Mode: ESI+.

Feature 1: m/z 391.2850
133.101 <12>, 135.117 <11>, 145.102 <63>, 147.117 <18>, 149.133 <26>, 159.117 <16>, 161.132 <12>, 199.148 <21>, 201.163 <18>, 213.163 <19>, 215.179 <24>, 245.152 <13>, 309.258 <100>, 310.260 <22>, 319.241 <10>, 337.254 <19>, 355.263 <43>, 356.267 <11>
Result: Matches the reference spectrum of 12-Ketolithocholic acid. Formula C24H38O4, ion [M+H]+, structure CC(CCC(=O)O)C1CCC2C3CCC4CC(O)CCC4(C)C3CC(=O)C12C. It comes off at 7.9 min.
Fragment ions: 355.263 C24H35O2+; 337.254 C24H33O+; 309.258 C23H33+; 215.179 C16H23+; 213.163 C16H21+; 201.163 C15H21+; 199.148 C15H19+; 161.132 C12H17+; 159.117 C12H15+; 149.133 C11H17+; 147.117 C11H15+; 145.102 C11H13+; 135.117 C10H15+; 133.101 C10H13+

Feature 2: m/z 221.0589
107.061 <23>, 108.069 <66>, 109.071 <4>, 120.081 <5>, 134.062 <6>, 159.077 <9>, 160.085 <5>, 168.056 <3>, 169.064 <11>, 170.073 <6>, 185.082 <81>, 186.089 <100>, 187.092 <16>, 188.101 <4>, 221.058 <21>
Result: C10H10ClN4+; most likely C10H9ClN4 as [M+H]+. No structure assigned. It comes off at 0.9 min.
Ranked candidates for C10H9ClN4 [M+H]+: 4-N-(6-chloropyridazin-3-yl)benzene-1,4-diamine, Nc1ccc(Nc2ccc(Cl)nn2)cc1: 29%; 4-N-(5-chloropyrimidin-2-yl)benzene-1,4-diamine, Nc1ccc(Nc2ncc(Cl)cn2)cc1: 4%; Nc1ccc(Nc2nccc(Cl)n2)cc1 (in silico): 3%; none of these: 64%
Fragment ions: 221.058 C10H10ClN4+ (precursor); 186.089 C10H10N4+•; 185.082 C10H9N4+; 169.064 C10H7N3+•; 120.081 C8H10N+; 108.069 C6H8N2+•; 107.061 C6H7N2+

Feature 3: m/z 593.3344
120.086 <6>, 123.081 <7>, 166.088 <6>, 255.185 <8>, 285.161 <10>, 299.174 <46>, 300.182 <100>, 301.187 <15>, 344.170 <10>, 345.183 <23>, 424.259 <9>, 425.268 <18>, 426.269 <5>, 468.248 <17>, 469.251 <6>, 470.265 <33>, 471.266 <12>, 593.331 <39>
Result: C33H45N4O6+; most likely C33H44N4O6 as [M+H]+. No structure assigned. Likely class: Tetrapyrroles and derivatives. It comes off at 5.7 min.
Ranked candidates for C33H44N4O6 [M+H]+: Urobilinogen, CCC1=C(C)C(Cc2[nH]c(Cc3[nH]c(CC4NC(=O)C(C)=C4CC)c(C)c3CCC(=O)O)c(CCC(=O)O)c2C)NC1=O: 49%; CCC=C(C)C(Cc1[nH]c(C=C2N=C(CC3NC(=O)C(C)=C3CC)C(C)=C2CCC(=O)O)c(CCC(=O)O)c1C)NC=O: 4%; none of these: 47%
Fragment ions: 593.331 C33H45N4O6+ (precursor); 470.265 C26H36N3O5+; 468.248 C26H34N3O5+; 425.268 C27H37O4+; 424.259 C25H34N3O3+; 345.183 C19H25N2O4+; 300.182 C15H26NO5+; 299.174 C15H25NO5+•; 285.161 C17H21N2O2+; 255.185 C17H23N2+; 123.081 C8H11O+

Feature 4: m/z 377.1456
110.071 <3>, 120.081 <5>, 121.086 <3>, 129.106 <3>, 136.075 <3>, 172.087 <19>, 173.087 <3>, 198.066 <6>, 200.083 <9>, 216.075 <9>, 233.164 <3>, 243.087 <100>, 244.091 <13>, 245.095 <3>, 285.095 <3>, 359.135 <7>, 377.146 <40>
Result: C17H20N4O6, seen as [M+H]+; assigned to Riboflavin, Cc1cc2nc3c(=O)[nH]c(=O)nc-3n(CC(O)C(O)C(O)CO)c2cc1C. It comes off at 3.2 min.
Ranked candidates for C17H20N4O6 [M+H]+: Riboflavin, Cc1cc2nc3c(=O)[nH]c(=O)nc-3n(CC(O)C(O)C(O)CO)c2cc1C: 91%; none of these: 9%
Fragment ions: 377.146 C17H21N4O6+ (precursor); 359.135 C17H19N4O5+; 198.066 C11H8N3O+; 172.087 C10H10N3+; 120.081 C8H10N+

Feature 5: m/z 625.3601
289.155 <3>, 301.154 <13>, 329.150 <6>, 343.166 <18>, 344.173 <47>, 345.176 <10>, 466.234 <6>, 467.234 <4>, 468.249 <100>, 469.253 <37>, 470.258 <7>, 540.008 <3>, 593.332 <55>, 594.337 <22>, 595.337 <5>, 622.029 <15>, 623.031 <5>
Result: C34H49N4O7+; most likely C34H48N4O7 as [M+H]+. No structure assigned. Likely class: Tetrapyrroles and derivatives. It comes off at 5.4 min.
Fragment ions: 593.332 C33H45N4O6+; 468.249 C26H34N3O5+; 466.234 C26H32N3O5+; 344.173 C16H26NO7+; 343.166 C19H23N2O4+; 329.150 C18H21N2O4+; 301.154 C17H21N2O3+

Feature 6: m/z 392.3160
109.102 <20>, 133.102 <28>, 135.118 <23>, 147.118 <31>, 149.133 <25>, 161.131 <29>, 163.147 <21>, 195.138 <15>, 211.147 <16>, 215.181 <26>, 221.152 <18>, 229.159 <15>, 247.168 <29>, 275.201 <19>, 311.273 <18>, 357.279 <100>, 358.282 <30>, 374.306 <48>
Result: The ion is C24H42NO3+. It comes off at 6.5 min.
Fragment ions: 374.306 C24H40NO2+; 357.279 C24H37O2+; 311.273 C23H35+; 275.201 C18H27O2+; 195.138 C12H19O2+; 149.133 C11H17+; 147.118 C11H15+; 135.118 C10H15+; 133.102 C10H13+; 109.102 C8H13+

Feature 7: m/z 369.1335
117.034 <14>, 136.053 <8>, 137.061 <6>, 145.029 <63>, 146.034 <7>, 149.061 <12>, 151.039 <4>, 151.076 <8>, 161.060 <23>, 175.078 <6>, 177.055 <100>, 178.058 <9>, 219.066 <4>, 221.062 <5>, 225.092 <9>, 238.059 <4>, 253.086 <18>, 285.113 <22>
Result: curcumin, C21H20O6, [M+H]+, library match (level 2). SMILES COc1cc(C=CC(=O)CC(=O)C=Cc2ccc(O)c(OC)c2)ccc1O Alternative with the same formula: COc1ccc(C=CC(=O)CC(=O)C=Cc2cccc(O)c2OC)cc1O. It comes off at 7.9 min.
Fragment ions: 285.113 C17H17O4+; 253.086 C16H13O3+; 225.092 C15H13O2+; 219.066 C12H11O4+; 177.055 C10H9O3+; 161.060 C10H9O2+; 151.076 C9H11O2+; 151.039 C8H7O3+; 149.061 C9H9O2+; 145.029 C9H5O2+; 137.061 C8H9O2+; 117.034 C8H5O+

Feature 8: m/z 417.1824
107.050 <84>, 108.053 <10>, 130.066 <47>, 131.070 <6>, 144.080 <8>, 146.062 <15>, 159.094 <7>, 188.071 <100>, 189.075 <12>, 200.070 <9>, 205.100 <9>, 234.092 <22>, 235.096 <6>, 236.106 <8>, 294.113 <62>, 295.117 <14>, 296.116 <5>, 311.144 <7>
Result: C25H25N2O4+; most likely C25H24N2O4 as [M+H]+. No structure assigned. It comes off at 5.0 min.
Fragment ions: 311.144 C23H19O+; 294.113 C18H16NO3+; 234.092 C16H12NO+; 188.071 C11H10NO2+; 144.080 C10H10N+; 130.066 C9H8N+; 107.050 C7H7O+

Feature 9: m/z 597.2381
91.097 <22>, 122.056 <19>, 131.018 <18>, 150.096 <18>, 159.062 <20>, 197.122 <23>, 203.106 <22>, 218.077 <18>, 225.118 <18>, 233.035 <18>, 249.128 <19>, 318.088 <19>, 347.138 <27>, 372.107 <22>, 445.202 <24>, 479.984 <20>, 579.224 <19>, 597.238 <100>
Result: Formula C29H31F3N8OS ([M+H]+), rings plus double bonds: 17. No structure assigned. It comes off at 3.0 min.
Fragment ions: 597.238 C29H32F3N8OS+ (precursor); 579.224 C29H30F3N8S+; 445.202 C24H24FN7O+•; 203.106 C6H12FN6O+; 197.122 C11H16FNO+•; 159.062 C8H9F2O+; 150.096 C6H16NOS+; 131.018 C5H3F2NO+•

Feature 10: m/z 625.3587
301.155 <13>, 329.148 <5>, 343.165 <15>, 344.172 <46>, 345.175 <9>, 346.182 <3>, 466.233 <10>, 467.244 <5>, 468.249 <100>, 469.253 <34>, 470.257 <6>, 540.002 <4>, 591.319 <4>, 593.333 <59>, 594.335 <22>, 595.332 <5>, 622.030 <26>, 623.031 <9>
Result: C34H49N4O7+; most likely C34H48N4O7 as [M+H]+. No structure assigned. Likely class: Tetrapyrroles and derivatives. It comes off at 5.3 min.
Fragment ions: 593.333 C33H45N4O6+; 468.249 C26H34N3O5+; 467.244 C28H35O6+; 466.233 C26H32N3O5+; 344.172 C16H26NO7+; 343.165 C19H23N2O4+; 301.155 C17H21N2O3+

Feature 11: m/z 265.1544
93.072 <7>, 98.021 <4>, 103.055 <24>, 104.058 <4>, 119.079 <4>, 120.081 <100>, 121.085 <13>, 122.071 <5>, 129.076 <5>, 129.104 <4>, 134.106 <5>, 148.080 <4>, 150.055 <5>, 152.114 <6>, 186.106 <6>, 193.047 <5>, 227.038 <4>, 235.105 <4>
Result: C14H21N2O3+; most likely C14H20N2O3 as [M+H]+. No structure assigned. It comes off at 1.7 min.
Fragment ions: 150.055 C8H8NO2+; 120.081 C8H10N+; 103.055 C8H7+

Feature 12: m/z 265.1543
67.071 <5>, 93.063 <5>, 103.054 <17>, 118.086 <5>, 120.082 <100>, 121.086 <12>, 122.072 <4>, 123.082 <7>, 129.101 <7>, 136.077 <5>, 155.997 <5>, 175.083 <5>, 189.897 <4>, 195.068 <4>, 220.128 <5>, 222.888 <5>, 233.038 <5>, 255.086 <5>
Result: C14H21N2O3+; most likely C14H20N2O3 as [M+H]+. No structure assigned. It comes off at 1.5 min.
Ranked candidates for C14H20N2O3 [M+H]+: Phenylalanylvaline, CC(C)C(NC(=O)C(N)Cc1ccccc1)C(=O)O: 16%; none of these: 84%
Fragment ions: 129.101 C6H13N2O+; 120.082 C8H10N+; 118.086 C5H12NO2+; 103.054 C8H7+

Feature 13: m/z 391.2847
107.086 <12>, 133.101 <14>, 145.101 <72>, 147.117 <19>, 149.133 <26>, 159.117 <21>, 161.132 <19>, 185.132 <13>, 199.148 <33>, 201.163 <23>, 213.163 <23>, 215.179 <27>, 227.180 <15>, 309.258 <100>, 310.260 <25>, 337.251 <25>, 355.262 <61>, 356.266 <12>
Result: Neutral formula C24H38O4 ([M+H]+); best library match 12-Ketolithocholic acid, SMILES CC(CCC(=O)O)C1CCC2C3CCC4CC(O)CCC4(C)C3CC(=O)C12C. It comes off at 7.9 min.
Fragment ions: 355.262 C24H35O2+; 337.251 C24H33O+; 309.258 C23H33+; 227.180 C17H23+; 215.179 C16H23+; 213.163 C16H21+; 201.163 C15H21+; 199.148 C15H19+; 185.132 C14H17+; 161.132 C12H17+; 159.117 C12H15+; 149.133 C11H17+; 147.117 C11H15+; 145.101 C11H13+; 133.101 C10H13+; 107.086 C8H11+

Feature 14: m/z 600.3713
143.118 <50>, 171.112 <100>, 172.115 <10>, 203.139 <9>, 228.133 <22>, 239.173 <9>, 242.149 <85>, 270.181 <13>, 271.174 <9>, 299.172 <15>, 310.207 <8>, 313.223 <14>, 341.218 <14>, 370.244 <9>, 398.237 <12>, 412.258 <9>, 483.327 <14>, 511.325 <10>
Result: C27H50N7O8+; most likely C27H49N7O8 as [M+H]+. No structure assigned. It comes off at 4.1 min.
Fragment ions: 511.325 C24H43N6O6+; 398.237 C13H32N7O7+; 299.172 C13H23N4O4+; 271.174 C7H23N6O5+; 270.181 C13H24N3O3+; 242.149 C11H20N3O3+; 239.173 C8H23N4O4+; 228.133 C8H16N6O2+•; 203.139 C9H19N2O3+; 171.112 C8H15N2O2+; 143.118 C7H15N2O+

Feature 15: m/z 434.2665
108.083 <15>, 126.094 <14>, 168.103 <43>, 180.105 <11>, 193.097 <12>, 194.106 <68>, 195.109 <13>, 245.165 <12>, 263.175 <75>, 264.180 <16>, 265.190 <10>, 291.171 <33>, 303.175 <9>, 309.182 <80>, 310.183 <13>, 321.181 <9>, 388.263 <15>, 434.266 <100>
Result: The ion is C23H36N3O5+. It comes off at 5.0 min.
Fragment ions: 434.266 C23H36N3O5+ (precursor); 321.181 C17H25N2O4+; 309.182 C16H25N2O4+; 303.175 C22H23O+; 291.171 C16H23N2O3+; 265.190 C15H25N2O2+; 263.175 C15H23N2O2+; 245.165 C15H21N2O+; 193.097 C10H13N2O2+

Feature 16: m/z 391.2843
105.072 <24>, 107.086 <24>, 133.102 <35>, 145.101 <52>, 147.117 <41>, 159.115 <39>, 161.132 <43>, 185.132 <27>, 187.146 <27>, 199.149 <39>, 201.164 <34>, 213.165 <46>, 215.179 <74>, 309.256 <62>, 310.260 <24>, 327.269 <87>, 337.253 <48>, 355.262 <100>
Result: Putatively 12-Ketolithocholic acid (C24H38O4, [M+H]+): CC(CCC(=O)O)C1CCC2C3CCC4CC(O)CCC4(C)C3CC(=O)C12C Isomers are not excluded. It comes off at 7.6 min.
Fragment ions: 355.262 C24H35O2+; 337.253 C24H33O+; 327.269 C23H35O+; 213.165 C16H21+; 201.164 C15H21+; 199.149 C15H19+; 161.132 C12H17+; 147.117 C11H15+; 145.101 C11H13+; 133.102 C10H13+; 107.086 C8H11+

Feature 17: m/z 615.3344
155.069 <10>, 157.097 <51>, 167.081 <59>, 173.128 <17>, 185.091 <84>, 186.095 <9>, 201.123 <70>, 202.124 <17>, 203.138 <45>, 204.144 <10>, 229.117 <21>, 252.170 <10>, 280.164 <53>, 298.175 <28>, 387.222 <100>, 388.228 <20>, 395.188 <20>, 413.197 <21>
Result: C27H47N6O10+; most likely C27H46N6O10 as [M+H]+. No structure assigned. It comes off at 4.0 min.
Fragment ions: 395.188 C13H27N6O8+; 229.117 C8H15N5O3+•; 201.123 C9H17N2O3+; 185.091 C6H11N5O2+•; 173.128 C8H17N2O2+; 167.081 C8H11N2O2+; 157.097 C7H13N2O2+

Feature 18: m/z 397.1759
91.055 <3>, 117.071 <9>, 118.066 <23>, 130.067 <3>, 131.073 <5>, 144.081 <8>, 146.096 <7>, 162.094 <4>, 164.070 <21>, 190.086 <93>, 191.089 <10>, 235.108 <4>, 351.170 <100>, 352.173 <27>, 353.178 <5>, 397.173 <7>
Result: Neutral formula C22H24N2O5 ([M+H]+); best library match Benazeprilat, SMILES O=C(O)CN1C(=O)C(NC(CCc2ccccc2)C(=O)O)CCc2ccccc21. A positional isomer or stereoisomer could give the same spectrum. It comes off at 4.4 min.
Fragment ions: 397.173 C22H25N2O5+ (precursor); 351.170 C21H23N2O3+; 235.108 C12H15N2O3+ (*NC1CCc2ccccc2N(CC(=O)O)C1=O); 190.086 C11H12NO2+; 164.070 C9H10NO2+; 146.096 C10H12N+; 144.081 C10H10N+; 118.066 C8H8N+

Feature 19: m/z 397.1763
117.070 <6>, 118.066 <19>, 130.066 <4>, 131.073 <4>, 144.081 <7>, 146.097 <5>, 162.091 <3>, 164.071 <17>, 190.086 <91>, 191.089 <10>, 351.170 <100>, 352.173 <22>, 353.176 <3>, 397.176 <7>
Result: Benazeprilat, C22H24N2O5, [M+H]+, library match (level 2). SMILES O=C(O)CN1C(=O)C(NC(CCc2ccccc2)C(=O)O)CCc2ccccc21 No standard was run, so an isomer is possible. It comes off at 4.4 min.
Fragment ions: 397.176 C22H25N2O5+ (precursor); 351.170 C21H23N2O3+; 190.086 C11H12NO2+; 164.071 C9H10NO2+; 162.091 C10H12NO+; 146.097 C10H12N+; 144.081 C10H10N+; 130.066 C9H8N+; 118.066 C8H8N+; 117.070 C9H9+

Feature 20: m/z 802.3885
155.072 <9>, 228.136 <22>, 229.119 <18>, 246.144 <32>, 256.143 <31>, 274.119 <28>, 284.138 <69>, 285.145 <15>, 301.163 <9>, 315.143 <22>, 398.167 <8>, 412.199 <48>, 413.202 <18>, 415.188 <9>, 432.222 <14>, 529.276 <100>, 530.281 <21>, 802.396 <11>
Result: C40H52N9O9+; most likely C40H51N9O9 as [M+H]+. No structure assigned. It comes off at 5.3 min.
Ranked candidates for C40H51N9O9 [M+H]+: CC(C)C(NC(=O)C(CCC(N)=O)NC(=O)C(Cc1c[nH]c2ccccc12)NC(=O)C1CCCN1C(=O)C(Cc1c[nH]c2ccccc12)NC(=O)C(N)CO)C(=O)O (in silico): 18%; none of these: 82%
Fragment ions: 802.396 C40H52N9O9+ (precursor); 301.163 C11H21N6O4+; 285.145 C13H21N2O5+; 284.138 C12H14N9+; 274.119 C14H16N3O3+

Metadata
Sample origin: Homo sapiens
MS platform: maXis
Study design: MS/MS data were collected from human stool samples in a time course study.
Method: maXis instrument, MS/MS
Material: stool
Data set: Human Stool Study from Human Stool
Tags: Human, Time Course, Stool
